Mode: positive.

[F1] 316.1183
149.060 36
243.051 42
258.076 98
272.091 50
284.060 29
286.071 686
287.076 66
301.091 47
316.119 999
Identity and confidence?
C17H18NO5+; most likely C17H17NO5 as [M+H]+. No structure assigned. Retention time: 6.0 min.
Annotated peaks: 149.060 C9H9O2+ | 258.076 C14H12NO4+ (C3H6O lost) | 272.091 C15H14NO4+ (C2H4O lost) | 286.071 C15H12NO5+ (C2H6 lost) | 316.119 precursor

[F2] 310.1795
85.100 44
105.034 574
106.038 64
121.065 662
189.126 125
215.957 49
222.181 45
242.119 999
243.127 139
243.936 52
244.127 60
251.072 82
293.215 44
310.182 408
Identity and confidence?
Ion formula C20H24NO2+; adduct and structure open. Retention time: 6.6 min.
Annotated peaks: 85.100 C6H13+ | 105.034 C7H5O+ | 121.065 C8H9O+ | 189.126 C13H17O+ | 242.119 C15H16NO2+ (C5H8 lost) | 310.182 precursor

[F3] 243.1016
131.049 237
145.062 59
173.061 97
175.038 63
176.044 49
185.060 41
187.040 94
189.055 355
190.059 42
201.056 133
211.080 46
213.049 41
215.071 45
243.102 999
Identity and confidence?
Ion formula C15H15O3+; adduct and structure open. Retention time: 6.0 min.
Annotated peaks: 131.049 C9H7O+ | 173.061 C11H9O2+ (C4H6O lost) | 175.038 C10H7O3+ (C5H8 lost) | 185.060 C12H9O2+ (C3H6O lost) | 187.040 C11H7O3+ (C4H8 lost) | 189.055 C11H9O3+ (C4H6 lost) | 201.056 C12H9O3+ (C3H6 lost) | 215.071 C13H11O3+ (C2H4 lost) | 243.102 precursor

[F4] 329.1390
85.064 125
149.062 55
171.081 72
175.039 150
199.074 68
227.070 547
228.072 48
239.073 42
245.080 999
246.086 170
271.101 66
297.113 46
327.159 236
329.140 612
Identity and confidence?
Ion formula C19H21O5+; adduct and structure open. Class: Coumarins and derivatives. Retention time: 5.9 min.
Chance of each structure for C19H22O6 [M+H-H2O]+: CC(C)CC(=O)OC1C(O)c2c(ccc3ccc(=O)oc23)OC1(C)C 0.13 | none of these 0.87
Annotated peaks: 85.064 C5H9O+ | 171.081 C12H11O+ | 175.039 C10H7O3+ | 199.074 C13H11O2+ | 227.070 C14H11O3+ | 245.080 C14H13O4+ (C5H8O lost) | 297.113 C18H17O4+ (CH4O lost) | 329.140 precursor

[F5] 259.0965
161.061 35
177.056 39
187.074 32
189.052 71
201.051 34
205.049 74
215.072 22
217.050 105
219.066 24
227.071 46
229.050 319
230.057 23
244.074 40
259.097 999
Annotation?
Ion formula C15H15O4+; adduct and structure open. Retention time: 6.4 min.
Annotated peaks: 161.061 C10H9O2+ (C5H6O2 lost) | 187.074 C12H11O2+ (C3H4O2 lost) | 205.049 C11H9O4+ (C4H6 lost) | 215.072 C13H11O3+ (C2H4O lost) | 217.050 C12H9O4+ (C3H6 lost) | 219.066 C12H11O4+ (C3H4 lost) | 227.071 C14H11O3+ (CH4O lost) | 229.050 C13H9O4+ (C2H6 lost) | 259.097 precursor

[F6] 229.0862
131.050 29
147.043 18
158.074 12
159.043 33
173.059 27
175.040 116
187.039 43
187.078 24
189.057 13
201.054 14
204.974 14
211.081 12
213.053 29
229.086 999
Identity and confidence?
C14H13O3+; most likely C14H12O3 as [M+H]+. No structure assigned. Retention time: 6.5 min.
Chance of each structure for C14H12O3 [M+H]+: Seselin, CC1(C)C=Cc2c(ccc3ccc(=O)oc23)O1 0.19 | Xanthyletin, CC1(C)C=Cc2cc3ccc(=O)oc3cc2O1 0.11 | none of these 0.70
Annotated peaks: 131.050 C9H7O+ (C5H6O2 lost) | 147.043 C9H7O2+ (C5H6O lost) | 159.043 C10H7O2+ (C4H6O lost) | 173.059 C11H9O2+ (C3H4O lost) | 175.040 C10H7O3+ (C4H6 lost) | 187.039 C11H7O3+ (C3H6 lost) | 201.054 C12H9O3+ (C2H4 lost) | 213.053 C13H9O3+ (CH4 lost) | 229.086 precursor

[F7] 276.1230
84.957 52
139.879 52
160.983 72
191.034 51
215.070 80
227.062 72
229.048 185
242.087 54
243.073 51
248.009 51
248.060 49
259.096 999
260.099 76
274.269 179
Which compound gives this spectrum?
Ion formula C15H18NO4+; adduct and structure open. Retention time: 5.8 min.
Annotated peaks: 191.034 C10H7O4+ (C5H11N lost) | 215.070 C13H11O3+ (C2H7NO lost) | 259.096 C15H15O4+ (NH3 lost)

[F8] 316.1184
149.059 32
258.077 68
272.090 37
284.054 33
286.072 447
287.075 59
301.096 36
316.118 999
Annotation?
Level 3: related to the [M+H]+ ion of buxifoliadine-H, COc1c(O)ccc2c(=O)c3c(O)cc(O)c(OC)c3n(C)c12, with +CH2 -O (-1.9793 Da). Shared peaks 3, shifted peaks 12. Formula C17H17NO5, [M+H]+. The formula is firmer than the structure. Retention time: 6.0 min.
Annotated peaks: 258.077 C14H12NO4+ (C3H6O lost) | 272.090 C15H14NO4+ (C2H4O lost) | 286.072 C15H12NO5+ (C2H6 lost) | 316.118 precursor

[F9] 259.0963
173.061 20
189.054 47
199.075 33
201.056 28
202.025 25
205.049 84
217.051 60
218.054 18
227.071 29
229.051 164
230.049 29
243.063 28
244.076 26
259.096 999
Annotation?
Ion formula C15H15O4+; adduct and structure open. Retention time: 6.4 min.
Annotated peaks: 173.061 C11H9O2+ (C4H6O2 lost) | 189.054 C11H9O3+ (C4H6O lost) | 199.075 C13H11O2+ (C2H4O2 lost) | 201.056 C12H9O3+ (C3H6O lost) | 205.049 C11H9O4+ (C4H6 lost) | 217.051 C12H9O4+ (C3H6 lost) | 227.071 C14H11O3+ (CH4O lost) | 229.051 C13H9O4+ (C2H6 lost) | 243.063 C14H11O4+ (CH4 lost) | 259.096 precursor

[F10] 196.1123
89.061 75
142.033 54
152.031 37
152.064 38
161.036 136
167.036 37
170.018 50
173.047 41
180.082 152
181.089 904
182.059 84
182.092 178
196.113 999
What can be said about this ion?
Ion formula C14H14N+; adduct and structure open. Possibly formed in the source. Retention time: 5.8 min.
Annotated peaks: 180.082 C13H10N+ (CH4 lost) | 196.113 precursor

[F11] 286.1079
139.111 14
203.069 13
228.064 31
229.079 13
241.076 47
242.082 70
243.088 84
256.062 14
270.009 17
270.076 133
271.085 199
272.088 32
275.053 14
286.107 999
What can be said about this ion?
C16H16NO4+; most likely C16H15NO4 as [M+H]+. No structure assigned. Retention time: 6.2 min.
Annotated peaks: 203.069 C12H11O3+ (C4H5NO lost) | 228.064 C13H10NO3+ (C3H6O lost) | 242.082 C14H12NO3+ (C2H4O lost) | 256.062 C14H10NO4+ (C2H6 lost) | 270.076 C15H12NO4+ (CH4 lost) | 286.107 precursor

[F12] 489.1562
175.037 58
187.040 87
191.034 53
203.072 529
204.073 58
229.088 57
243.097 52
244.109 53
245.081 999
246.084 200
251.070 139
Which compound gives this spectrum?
Ion formula C28H25O8+; adduct and structure open. Class: Coumarins and derivatives. Retention time: 6.4 min.
Annotated peaks: 175.037 C10H7O3+ | 187.040 C11H7O3+ | 191.034 C10H7O4+ | 229.088 C14H13O3+ | 245.081 C14H13O4+ | 251.070 C16H11O3+

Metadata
Species: Citrus sinensis
Mass spectrometer: maXis 4G
Preparation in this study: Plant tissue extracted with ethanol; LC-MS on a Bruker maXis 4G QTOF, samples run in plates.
Sample metadata: material: Roots; genotype: rootstock: Swingle; strain: Hamlin; hlb disease rating: 3; health: Sick
Data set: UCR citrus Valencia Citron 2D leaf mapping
